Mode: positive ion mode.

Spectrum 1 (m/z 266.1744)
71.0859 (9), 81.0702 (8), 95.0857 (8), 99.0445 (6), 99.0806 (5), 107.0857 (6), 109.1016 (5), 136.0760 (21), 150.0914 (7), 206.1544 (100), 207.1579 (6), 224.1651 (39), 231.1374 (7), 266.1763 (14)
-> Ion formula C15H24NO3+; adduct and structure open. (p = 0.99). tR 295 s.
Peak assignments: m/z 71.0859 C5H11+; m/z 81.0702 C6H9+; m/z 95.0857 C7H11+; m/z 99.0445 C5H7O2+; m/z 99.0806 C6H11O+; m/z 107.0857 C8H11+; m/z 109.1016 C8H13+; m/z 136.0760 C8H10NO+; m/z 150.0914 C9H12NO+; m/z 206.1544 C13H20NO+ (C2H4O2 lost); m/z 224.1651 C13H22NO2+ (C2H2O lost); m/z 231.1374 C15H19O2+ (H2O + NH3 lost); m/z 266.1763 precursor

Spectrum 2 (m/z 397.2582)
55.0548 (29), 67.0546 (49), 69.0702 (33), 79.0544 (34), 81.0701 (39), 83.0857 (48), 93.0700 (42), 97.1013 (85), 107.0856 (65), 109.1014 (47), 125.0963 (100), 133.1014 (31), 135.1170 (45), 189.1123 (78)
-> Tentative composition C22H37O6+. (p = 0.64). tR 375 s.
Peak assignments: m/z 55.0548 C4H7+; m/z 67.0546 C5H7+; m/z 69.0702 C5H9+; m/z 79.0544 C6H7+; m/z 81.0701 C6H9+; m/z 83.0857 C6H11+; m/z 93.0700 C7H9+; m/z 97.1013 C7H13+; m/z 107.0856 C8H11+; m/z 109.1014 C8H13+; m/z 135.1170 C10H15+; m/z 189.1123 C9H17O4+

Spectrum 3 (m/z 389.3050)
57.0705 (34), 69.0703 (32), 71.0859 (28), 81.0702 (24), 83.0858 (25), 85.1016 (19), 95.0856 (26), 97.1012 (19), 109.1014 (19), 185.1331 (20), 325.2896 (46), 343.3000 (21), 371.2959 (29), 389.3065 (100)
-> Ion formula C25H41O3+; adduct and structure open. (p = 1.00). tR 431 s.
Peak assignments: m/z 57.0705 C4H9+; m/z 69.0703 C5H9+; m/z 71.0859 C5H11+; m/z 81.0702 C6H9+; m/z 83.0858 C6H11+; m/z 85.1016 C6H13+; m/z 95.0856 C7H11+; m/z 97.1012 C7H13+; m/z 109.1014 C8H13+; m/z 185.1331 C14H17+; m/z 325.2896 C24H37+ (CH2O2 + H2O lost); m/z 343.3000 C24H39O+ (CH2O2 lost); m/z 371.2959 C25H39O2+ (H2O lost); m/z 389.3065 precursor

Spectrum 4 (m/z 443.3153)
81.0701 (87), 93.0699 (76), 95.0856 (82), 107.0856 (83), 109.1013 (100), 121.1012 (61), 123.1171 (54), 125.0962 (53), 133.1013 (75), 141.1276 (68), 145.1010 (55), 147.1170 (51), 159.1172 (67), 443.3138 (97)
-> Ion formula C28H43O4+; adduct and structure open. (p = 1.00). tR 353 s.
Peak assignments: m/z 81.0701 C6H9+; m/z 93.0699 C7H9+; m/z 95.0856 C7H11+; m/z 107.0856 C8H11+; m/z 109.1013 C8H13+; m/z 123.1171 C9H15+; m/z 141.1276 C9H17O+; m/z 145.1010 C11H13+; m/z 147.1170 C11H15+; m/z 159.1172 C12H15+; m/z 443.3138 precursor

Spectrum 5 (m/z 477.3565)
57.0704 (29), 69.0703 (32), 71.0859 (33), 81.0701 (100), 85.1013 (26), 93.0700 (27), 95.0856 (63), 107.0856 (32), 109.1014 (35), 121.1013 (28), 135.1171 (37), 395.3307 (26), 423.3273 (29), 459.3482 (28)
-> Tentative composition C29H49O5+. (p = 0.83). tR 439 s.
Peak assignments: m/z 57.0704 C4H9+; m/z 69.0703 C5H9+; m/z 71.0859 C5H11+; m/z 81.0701 C6H9+; m/z 85.1013 C6H13+; m/z 93.0700 C7H9+; m/z 95.0856 C7H11+; m/z 107.0856 C8H11+; m/z 109.1014 C8H13+; m/z 135.1171 C10H15+; m/z 395.3307 C28H43O+ (CH6O4 lost); m/z 423.3273 C29H43O2+ (3 H2O lost); m/z 459.3482 C29H47O4+ (H2O lost)

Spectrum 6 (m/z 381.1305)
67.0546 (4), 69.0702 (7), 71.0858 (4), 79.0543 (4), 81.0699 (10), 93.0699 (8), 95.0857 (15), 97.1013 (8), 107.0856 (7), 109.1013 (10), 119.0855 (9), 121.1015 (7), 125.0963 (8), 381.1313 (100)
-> Likely formula C20H22O6 ([M+Na]+, ion C20H22NaO6+). (p = 0.72). tR 337 s.
Peak assignments: m/z 67.0546 C5H7+; m/z 69.0702 C5H9+; m/z 71.0858 C5H11+; m/z 79.0543 C6H7+; m/z 81.0699 C6H9+; m/z 93.0699 C7H9+; m/z 95.0857 C7H11+; m/z 97.1013 C7H13+; m/z 107.0856 C8H11+; m/z 109.1013 C8H13+; m/z 119.0855 C9H11+; m/z 381.1313 precursor
Ranked candidates for C20H22O6 [M+Na]+: pinoresinol, COc1cc(C2OCC3C(c4ccc(O)c(OC)c4)OCC23)ccc1O, p=22%; something else, p=78%

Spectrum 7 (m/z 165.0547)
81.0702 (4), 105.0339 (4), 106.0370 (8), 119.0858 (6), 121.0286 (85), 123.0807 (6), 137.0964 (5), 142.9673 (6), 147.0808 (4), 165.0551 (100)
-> Ion formula C9H9O3+; adduct and structure open. (p = 0.97). tR 302 s.
Peak assignments: m/z 81.0702 C6H9+ (C3O3 lost); m/z 105.0339 C7H5O+ (C2H4O2 lost); m/z 121.0286 C7H5O2+ (C2H4O lost); m/z 165.0551 precursor

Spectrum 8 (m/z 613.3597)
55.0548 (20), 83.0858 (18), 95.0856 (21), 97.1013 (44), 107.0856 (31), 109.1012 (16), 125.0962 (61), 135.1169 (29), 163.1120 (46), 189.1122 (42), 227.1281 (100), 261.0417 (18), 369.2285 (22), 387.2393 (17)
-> Likely formula C32H52O11 ([M+H]+, ion C32H53O11+). (p = 0.92). tR 353 s.
Peak assignments: m/z 55.0548 C4H7+; m/z 83.0858 C6H11+; m/z 95.0856 C7H11+; m/z 97.1013 C7H13+; m/z 107.0856 C8H11+; m/z 109.1012 C8H13+; m/z 135.1169 C10H15+; m/z 163.1120 C11H15O+; m/z 189.1122 C9H17O4+; m/z 227.1281 C12H19O4+; m/z 369.2285 C20H33O6+; m/z 387.2393 C20H35O7+

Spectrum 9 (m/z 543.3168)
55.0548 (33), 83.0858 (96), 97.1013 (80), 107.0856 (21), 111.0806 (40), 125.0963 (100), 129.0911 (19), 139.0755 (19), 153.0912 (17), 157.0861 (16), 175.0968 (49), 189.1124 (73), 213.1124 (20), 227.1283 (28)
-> Ion formula C28H47O10+; adduct and structure open. This ion alone may not settle the call. (p = 0.94). tR 315 s.
Peak assignments: m/z 55.0548 C4H7+; m/z 83.0858 C6H11+; m/z 97.1013 C7H13+; m/z 107.0856 C8H11+; m/z 111.0806 C7H11O+; m/z 129.0911 C7H13O2+; m/z 139.0755 C8H11O2+; m/z 153.0912 C9H13O2+; m/z 157.0861 C8H13O3+; m/z 175.0968 C8H15O4+; m/z 189.1124 C9H17O4+; m/z 213.1124 C11H17O4+; m/z 227.1283 C12H19O4+

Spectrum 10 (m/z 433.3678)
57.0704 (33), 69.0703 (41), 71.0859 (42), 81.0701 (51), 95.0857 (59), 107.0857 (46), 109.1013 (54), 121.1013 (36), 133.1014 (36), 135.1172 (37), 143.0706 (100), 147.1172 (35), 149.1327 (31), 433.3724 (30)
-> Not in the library, but it fragments like Cholestan-3-One (CC(C)CCCC(C)C1CCC2C3CCC4CC(=O)CCC4(C)C3CCC12C) offset by +46.0055 = +CH2O2. Likely C28H48O3, observed as [M+H]+. The formula is firmer than the structure. tR 443 s.
Peak assignments: m/z 57.0704 C4H9+; m/z 69.0703 C5H9+; m/z 71.0859 C5H11+; m/z 81.0701 C6H9+; m/z 95.0857 C7H11+; m/z 107.0857 C8H11+; m/z 109.1013 C8H13+; m/z 135.1172 C10H15+; m/z 147.1172 C11H15+; m/z 149.1327 C11H17+; m/z 433.3724 precursor

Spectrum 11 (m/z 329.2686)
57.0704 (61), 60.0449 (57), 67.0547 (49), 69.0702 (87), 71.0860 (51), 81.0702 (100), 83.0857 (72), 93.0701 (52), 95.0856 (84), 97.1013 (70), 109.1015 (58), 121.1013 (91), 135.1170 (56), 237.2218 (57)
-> Lipid MG 16:1 (C19H36O4, [M+H]+); chains and positions are not fixed. (p = 0.97). tR 341 s.
Peak assignments: m/z 57.0704 C4H9+; m/z 67.0547 C5H7+; m/z 69.0702 C5H9+; m/z 71.0860 C5H11+; m/z 81.0702 C6H9+; m/z 83.0857 C6H11+; m/z 93.0701 C7H9+; m/z 95.0856 C7H11+; m/z 97.1013 C7H13+; m/z 109.1015 C8H13+; m/z 135.1170 C10H15+; m/z 237.2218 C16H29O+ (C3H8O3 lost)

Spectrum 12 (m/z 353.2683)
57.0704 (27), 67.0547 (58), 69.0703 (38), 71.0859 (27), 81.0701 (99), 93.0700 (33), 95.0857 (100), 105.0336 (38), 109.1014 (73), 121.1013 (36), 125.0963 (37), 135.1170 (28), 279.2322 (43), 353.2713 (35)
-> Ion formula C21H37O4+; adduct and structure open. (p = 0.99). tR 381 s.
Peak assignments: m/z 57.0704 C4H9+; m/z 67.0547 C5H7+; m/z 69.0703 C5H9+; m/z 71.0859 C5H11+; m/z 81.0701 C6H9+; m/z 93.0700 C7H9+; m/z 95.0857 C7H11+; m/z 105.0336 C7H5O+; m/z 109.1014 C8H13+; m/z 135.1170 C10H15+; m/z 279.2322 C18H31O2+ (C3H6O2 lost); m/z 353.2713 precursor

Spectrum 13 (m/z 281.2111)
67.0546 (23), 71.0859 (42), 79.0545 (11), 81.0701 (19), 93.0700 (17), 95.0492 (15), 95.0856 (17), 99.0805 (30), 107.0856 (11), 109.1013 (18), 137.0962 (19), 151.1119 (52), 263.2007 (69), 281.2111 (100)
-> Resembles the [M+H-H2O]+ spectrum of FA 18:3;O2 (m/z 293.2111); the precursor differs by -C. That gives C17H29O3+. Treat the relationship as a lead only. tR 338 s.
Peak assignments: m/z 67.0546 C5H7+; m/z 71.0859 C5H11+; m/z 79.0545 C6H7+; m/z 81.0701 C6H9+; m/z 93.0700 C7H9+; m/z 95.0492 C6H7O+; m/z 95.0856 C7H11+; m/z 99.0805 C6H11O+; m/z 107.0856 C8H11+; m/z 109.1013 C8H13+; m/z 137.0962 C9H13O+; m/z 151.1119 C10H15O+; m/z 263.2007 C17H27O2+ (H2O lost); m/z 281.2111 precursor

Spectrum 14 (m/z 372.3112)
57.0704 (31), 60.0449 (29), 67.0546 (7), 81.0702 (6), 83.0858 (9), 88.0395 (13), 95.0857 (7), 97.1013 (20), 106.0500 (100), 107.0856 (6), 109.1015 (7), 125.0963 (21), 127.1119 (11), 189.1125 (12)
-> [M+H]+ of C21H41NO4. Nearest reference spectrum Ser-C18:0, CCCCCCCCCCCCCCCCCC(=O)NC(CO)C(=O)O; the fit is partial, so an isomer is as likely. Chain, branch and double-bond positions are not determined. tR 406 s.
Peak assignments: m/z 57.0704 C4H9+; m/z 60.0449 C2H6NO+; m/z 67.0546 C5H7+; m/z 81.0702 C6H9+; m/z 88.0395 C3H6NO2+; m/z 95.0857 C7H11+; m/z 106.0500 C3H8NO3+; m/z 109.1015 C8H13+

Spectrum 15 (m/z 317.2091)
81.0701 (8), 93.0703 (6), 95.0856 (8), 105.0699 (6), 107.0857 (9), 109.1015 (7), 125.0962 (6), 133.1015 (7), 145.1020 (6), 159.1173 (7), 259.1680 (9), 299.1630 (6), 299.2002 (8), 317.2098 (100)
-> Ion formula C18H30NaO3+; adduct and structure open. This ion alone may not settle the call. (p = 0.90). tR 291 s.
Peak assignments: m/z 81.0701 C6H9+; m/z 93.0703 C7H9+; m/z 95.0856 C7H11+; m/z 105.0699 C8H9+; m/z 107.0857 C8H11+; m/z 109.1015 C8H13+; m/z 145.1020 C11H13+; m/z 159.1173 C12H15+; m/z 259.1680 C15H24NaO2+ (C3H6O lost); m/z 317.2098 precursor

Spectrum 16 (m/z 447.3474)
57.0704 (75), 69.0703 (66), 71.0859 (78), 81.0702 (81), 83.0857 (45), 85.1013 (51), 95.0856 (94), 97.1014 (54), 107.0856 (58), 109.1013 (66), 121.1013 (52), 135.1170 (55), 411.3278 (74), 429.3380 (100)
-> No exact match. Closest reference: cholestan-6-oxo-3,5-diol (LMST01010126), CC(C)CCCC(C)C1CCC2C3CC(=O)C4(O)CC(O)CCC4(C)C3CCC12C ([M+H-H2O]+ 401.3414), shifted by +46.0055 (+CH2O2). That gives C28H47O4+. The link is tentative. tR 405 s.
Peak assignments: m/z 57.0704 C4H9+; m/z 69.0703 C5H9+; m/z 71.0859 C5H11+; m/z 81.0702 C6H9+; m/z 83.0857 C6H11+; m/z 95.0856 C7H11+; m/z 97.1014 C7H13+; m/z 107.0856 C8H11+; m/z 109.1013 C8H13+; m/z 135.1170 C10H15+; m/z 411.3278 C28H43O2+ (2 H2O lost); m/z 429.3380 C28H45O3+ (H2O lost)

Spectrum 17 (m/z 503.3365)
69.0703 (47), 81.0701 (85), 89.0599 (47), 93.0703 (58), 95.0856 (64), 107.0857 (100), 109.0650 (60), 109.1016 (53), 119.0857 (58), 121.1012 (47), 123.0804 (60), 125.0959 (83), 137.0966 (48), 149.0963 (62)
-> Tentative composition C30H47O6+. (p = 0.78). tR 303 s.
Peak assignments: m/z 69.0703 C5H9+; m/z 81.0701 C6H9+; m/z 93.0703 C7H9+; m/z 95.0856 C7H11+; m/z 107.0857 C8H11+; m/z 109.0650 C7H9O+; m/z 109.1016 C8H13+; m/z 119.0857 C9H11+; m/z 123.0804 C8H11O+; m/z 137.0966 C9H13O+; m/z 149.0963 C10H13O+

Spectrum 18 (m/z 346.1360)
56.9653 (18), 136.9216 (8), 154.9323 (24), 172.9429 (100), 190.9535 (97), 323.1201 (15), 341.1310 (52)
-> No confident match or formula. tR 343 s.

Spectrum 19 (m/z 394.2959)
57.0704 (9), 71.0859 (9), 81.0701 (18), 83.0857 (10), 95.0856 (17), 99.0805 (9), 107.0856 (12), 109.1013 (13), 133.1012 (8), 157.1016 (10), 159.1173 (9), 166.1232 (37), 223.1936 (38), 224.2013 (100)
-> Tentative composition C23H40NO4+. (p = 0.88). tR 378 s.
Peak assignments: m/z 57.0704 C4H9+; m/z 71.0859 C5H11+; m/z 81.0701 C6H9+; m/z 83.0857 C6H11+; m/z 95.0856 C7H11+; m/z 99.0805 C6H11O+; m/z 107.0856 C8H11+; m/z 109.1013 C8H13+; m/z 157.1016 C12H13+; m/z 159.1173 C12H15+; m/z 166.1232 C10H16NO+; m/z 224.2013 C14H26NO+

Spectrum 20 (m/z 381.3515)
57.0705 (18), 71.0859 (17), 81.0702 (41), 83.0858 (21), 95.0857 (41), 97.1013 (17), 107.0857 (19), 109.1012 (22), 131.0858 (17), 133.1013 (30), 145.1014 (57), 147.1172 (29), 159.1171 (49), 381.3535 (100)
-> Ion formula C28H45+; adduct and structure open. Likely class: Steroids and steroid derivatives. (p = 0.97). tR 443 s.
Peak assignments: m/z 57.0705 C4H9+; m/z 71.0859 C5H11+; m/z 81.0702 C6H9+; m/z 83.0858 C6H11+; m/z 95.0857 C7H11+; m/z 97.1013 C7H13+; m/z 107.0857 C8H11+; m/z 109.1012 C8H13+; m/z 131.0858 C10H11+; m/z 145.1014 C11H13+; m/z 147.1172 C11H15+; m/z 159.1171 C12H15+; m/z 381.3535 precursor

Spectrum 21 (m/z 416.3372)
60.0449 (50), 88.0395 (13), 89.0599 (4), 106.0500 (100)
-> Likely formula C23H45NO5 ([M+H]+, ion C23H46NO5+). (p = 0.99). tR 431 s.
Peak assignments: m/z 60.0449 C2H6NO+; m/z 88.0395 C3H6NO2+; m/z 106.0500 C3H8NO3+
Ranked candidates for C23H45NO5 [M+H]+: CCCCCCCCCCCCCCCCCCC(O)C(=O)NC(CO)C(=O)O (in silico), p=19%; CCCCCCCCCCCCCCCCCC(O)CC(=O)NC(CO)C(=O)O (in silico), p=5%; something else, p=76%

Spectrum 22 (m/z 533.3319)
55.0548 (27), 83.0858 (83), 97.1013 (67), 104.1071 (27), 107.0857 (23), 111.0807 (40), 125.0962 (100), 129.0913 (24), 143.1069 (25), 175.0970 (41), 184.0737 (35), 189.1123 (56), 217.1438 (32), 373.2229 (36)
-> Formula only (level 4): C27H48O10, [M+H]+. tR 308 s.
Peak assignments: m/z 55.0548 C4H7+; m/z 83.0858 C6H11+; m/z 97.1013 C7H13+; m/z 107.0857 C8H11+; m/z 111.0807 C7H11O+; m/z 129.0913 C7H13O2+; m/z 143.1069 C8H15O2+; m/z 175.0970 C8H15O4+; m/z 184.0737 C9H12O4+•; m/z 189.1123 C9H17O4+; m/z 217.1438 C11H21O4+; m/z 373.2229 C19H33O7+

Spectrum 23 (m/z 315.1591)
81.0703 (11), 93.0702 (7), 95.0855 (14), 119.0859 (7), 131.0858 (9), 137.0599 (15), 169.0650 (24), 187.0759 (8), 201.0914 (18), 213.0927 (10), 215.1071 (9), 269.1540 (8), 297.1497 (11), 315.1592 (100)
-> Ion formula C19H23O4+; adduct and structure open. (p = 0.97). tR 291 s.
Peak assignments: m/z 81.0703 C6H9+; m/z 93.0702 C7H9+; m/z 95.0855 C7H11+; m/z 119.0859 C9H11+; m/z 131.0858 C10H11+; m/z 137.0599 C8H9O2+; m/z 169.0650 C12H9O+; m/z 187.0759 C12H11O2+; m/z 201.0914 C13H13O2+; m/z 215.1071 C14H15O2+; m/z 269.1540 C18H21O2+ (CH2O2 lost); m/z 297.1497 C19H21O3+ (H2O lost); m/z 315.1592 precursor

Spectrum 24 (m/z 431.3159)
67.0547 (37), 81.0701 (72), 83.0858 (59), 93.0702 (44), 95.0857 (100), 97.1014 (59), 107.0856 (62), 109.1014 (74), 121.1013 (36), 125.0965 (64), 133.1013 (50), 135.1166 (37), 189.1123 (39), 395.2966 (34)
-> Likely formula C27H42O4 ([M+H]+, ion C27H43O4+). (p = 0.80). tR 308 s.
Peak assignments: m/z 67.0547 C5H7+; m/z 81.0701 C6H9+; m/z 83.0858 C6H11+; m/z 93.0702 C7H9+; m/z 95.0857 C7H11+; m/z 97.1014 C7H13+; m/z 107.0856 C8H11+; m/z 109.1014 C8H13+; m/z 135.1166 C10H15+; m/z 189.1123 C9H17O4+

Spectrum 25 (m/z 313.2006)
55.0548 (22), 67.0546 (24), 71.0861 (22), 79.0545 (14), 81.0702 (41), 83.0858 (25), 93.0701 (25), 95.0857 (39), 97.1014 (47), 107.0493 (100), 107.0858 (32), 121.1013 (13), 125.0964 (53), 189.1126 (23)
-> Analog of Sterebin A (CC(=O)C=CC1C(C)(O)C(O)C(O)C2C(C)(C)CCCC21C); mass difference +1.9793, +O -CH2. So [M+H]+ of C17H28O5. The link is tentative. tR 302 s.
Peak assignments: m/z 55.0548 C4H7+; m/z 67.0546 C5H7+; m/z 71.0861 C5H11+; m/z 79.0545 C6H7+; m/z 81.0702 C6H9+; m/z 83.0858 C6H11+; m/z 93.0701 C7H9+; m/z 95.0857 C7H11+; m/z 97.1014 C7H13+; m/z 107.0493 C7H7O+; m/z 107.0858 C8H11+

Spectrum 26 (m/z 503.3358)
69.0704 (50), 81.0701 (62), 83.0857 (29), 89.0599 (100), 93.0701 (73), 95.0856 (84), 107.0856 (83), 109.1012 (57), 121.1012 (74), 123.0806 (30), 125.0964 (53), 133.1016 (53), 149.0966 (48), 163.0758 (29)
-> Ion formula C30H47O6+; adduct and structure open. (p = 0.99). tR 355 s.
Peak assignments: m/z 69.0704 C5H9+; m/z 81.0701 C6H9+; m/z 83.0857 C6H11+; m/z 93.0701 C7H9+; m/z 95.0856 C7H11+; m/z 107.0856 C8H11+; m/z 109.1012 C8H13+; m/z 123.0806 C8H11O+; m/z 149.0966 C10H13O+; m/z 163.0758 C10H11O2+

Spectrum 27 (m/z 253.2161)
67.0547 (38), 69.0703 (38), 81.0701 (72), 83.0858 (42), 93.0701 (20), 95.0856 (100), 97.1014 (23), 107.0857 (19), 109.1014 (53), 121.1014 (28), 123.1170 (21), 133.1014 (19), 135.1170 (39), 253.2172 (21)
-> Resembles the [M+H-H2O]+ spectrum of FA 18:2;O (m/z 279.2319); the precursor differs by -C2H2. That gives C16H29O2+. The scaffold is a hypothesis. tR 376 s.
Peak assignments: m/z 67.0547 C5H7+; m/z 69.0703 C5H9+; m/z 81.0701 C6H9+; m/z 83.0858 C6H11+; m/z 93.0701 C7H9+; m/z 95.0856 C7H11+; m/z 97.1014 C7H13+; m/z 107.0857 C8H11+; m/z 109.1014 C8H13+; m/z 123.1170 C9H15+; m/z 135.1170 C10H15+; m/z 253.2172 precursor

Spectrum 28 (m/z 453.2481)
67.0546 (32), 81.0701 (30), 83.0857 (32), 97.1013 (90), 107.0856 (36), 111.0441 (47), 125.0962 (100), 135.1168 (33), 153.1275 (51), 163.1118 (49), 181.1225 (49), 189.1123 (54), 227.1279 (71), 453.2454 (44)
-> Ion formula C24H37O8+; adduct and structure open. (p = 0.95). tR 337 s.
Peak assignments: m/z 67.0546 C5H7+; m/z 81.0701 C6H9+; m/z 83.0857 C6H11+; m/z 97.1013 C7H13+; m/z 107.0856 C8H11+; m/z 111.0441 C6H7O2+; m/z 135.1168 C10H15+; m/z 153.1275 C10H17O+; m/z 163.1118 C11H15O+; m/z 181.1225 C11H17O2+; m/z 189.1123 C9H17O4+; m/z 227.1279 C12H19O4+; m/z 453.2454 precursor

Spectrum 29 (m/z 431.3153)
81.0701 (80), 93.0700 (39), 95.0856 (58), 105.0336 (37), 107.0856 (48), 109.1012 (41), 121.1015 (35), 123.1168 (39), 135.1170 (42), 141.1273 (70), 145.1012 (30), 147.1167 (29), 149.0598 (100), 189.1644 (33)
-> Ion formula C27H43O4+; adduct and structure open. (p = 0.98). tR 352 s.
Peak assignments: m/z 81.0701 C6H9+; m/z 93.0700 C7H9+; m/z 95.0856 C7H11+; m/z 105.0336 C7H5O+; m/z 107.0856 C8H11+; m/z 109.1012 C8H13+; m/z 123.1168 C9H15+; m/z 135.1170 C10H15+; m/z 141.1273 C9H17O+; m/z 145.1012 C11H13+; m/z 147.1167 C11H15+; m/z 149.0598 C9H9O2+; m/z 189.1644 C14H21+

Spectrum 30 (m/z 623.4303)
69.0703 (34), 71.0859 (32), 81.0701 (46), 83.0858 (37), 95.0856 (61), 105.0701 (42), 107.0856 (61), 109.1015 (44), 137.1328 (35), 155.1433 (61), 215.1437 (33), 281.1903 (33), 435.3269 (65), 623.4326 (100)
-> Ion formula C39H59O6+; adduct and structure open. (p = 0.97). tR 435 s.
Peak assignments: m/z 69.0703 C5H9+; m/z 71.0859 C5H11+; m/z 81.0701 C6H9+; m/z 83.0858 C6H11+; m/z 95.0856 C7H11+; m/z 105.0701 C8H9+; m/z 107.0856 C8H11+; m/z 109.1015 C8H13+; m/z 137.1328 C10H17+; m/z 155.1433 C10H19O+; m/z 215.1437 C15H19O+; m/z 281.1903 C20H25O+; m/z 435.3269 C30H43O2+; m/z 623.4326 precursor

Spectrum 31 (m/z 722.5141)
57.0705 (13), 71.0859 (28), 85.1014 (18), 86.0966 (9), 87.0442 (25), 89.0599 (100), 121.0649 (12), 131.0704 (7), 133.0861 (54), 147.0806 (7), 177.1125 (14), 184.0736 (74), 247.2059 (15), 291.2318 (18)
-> Precursor ion composition C41H73NO7P+; no structure assigned. tR 409 s.
Peak assignments: m/z 57.0705 C4H9+; m/z 71.0859 C5H11+; m/z 85.1014 C6H13+; m/z 86.0966 C5H12N+; m/z 87.0442 C4H7O2+; m/z 121.0649 C8H9O+; m/z 131.0704 C6H11O3+; m/z 147.0806 C10H11O+; m/z 184.0736 C5H15NO4P+; m/z 247.2059 C17H27O+; m/z 291.2318 C19H31O2+

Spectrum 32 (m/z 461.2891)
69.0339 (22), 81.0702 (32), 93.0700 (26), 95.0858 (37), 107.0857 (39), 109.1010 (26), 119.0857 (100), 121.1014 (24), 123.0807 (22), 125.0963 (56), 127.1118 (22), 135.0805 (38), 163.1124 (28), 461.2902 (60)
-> Ion formula C27H41O6+; adduct and structure open. (p = 0.97). tR 333 s.
Peak assignments: m/z 69.0339 C4H5O+; m/z 81.0702 C6H9+; m/z 93.0700 C7H9+; m/z 95.0858 C7H11+; m/z 107.0857 C8H11+; m/z 109.1010 C8H13+; m/z 119.0857 C9H11+; m/z 123.0807 C8H11O+; m/z 127.1118 C8H15O+; m/z 135.0805 C9H11O+; m/z 163.1124 C11H15O+; m/z 461.2902 precursor

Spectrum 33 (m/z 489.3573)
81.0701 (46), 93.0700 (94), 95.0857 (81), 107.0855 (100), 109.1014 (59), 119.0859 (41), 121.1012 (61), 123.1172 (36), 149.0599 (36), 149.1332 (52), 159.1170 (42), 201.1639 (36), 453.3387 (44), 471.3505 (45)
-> Ion formula C30H49O5+; adduct and structure open. (p = 1.00). tR 375 s.
Peak assignments: m/z 81.0701 C6H9+; m/z 93.0700 C7H9+; m/z 95.0857 C7H11+; m/z 107.0855 C8H11+; m/z 109.1014 C8H13+; m/z 119.0859 C9H11+; m/z 123.1172 C9H15+; m/z 149.0599 C9H9O2+; m/z 149.1332 C11H17+; m/z 159.1170 C12H15+; m/z 201.1639 C15H21+

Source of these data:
Organism or sample type: Homo sapiens
Instrument: Q Exactive
Material: feces
Swab type: S3
Extract: 90% methanol
Method: C18 RP-UHPLC Q Exactive positive
Project: Mass Spectrometric Assessment of Swabs Used for Sample Collection
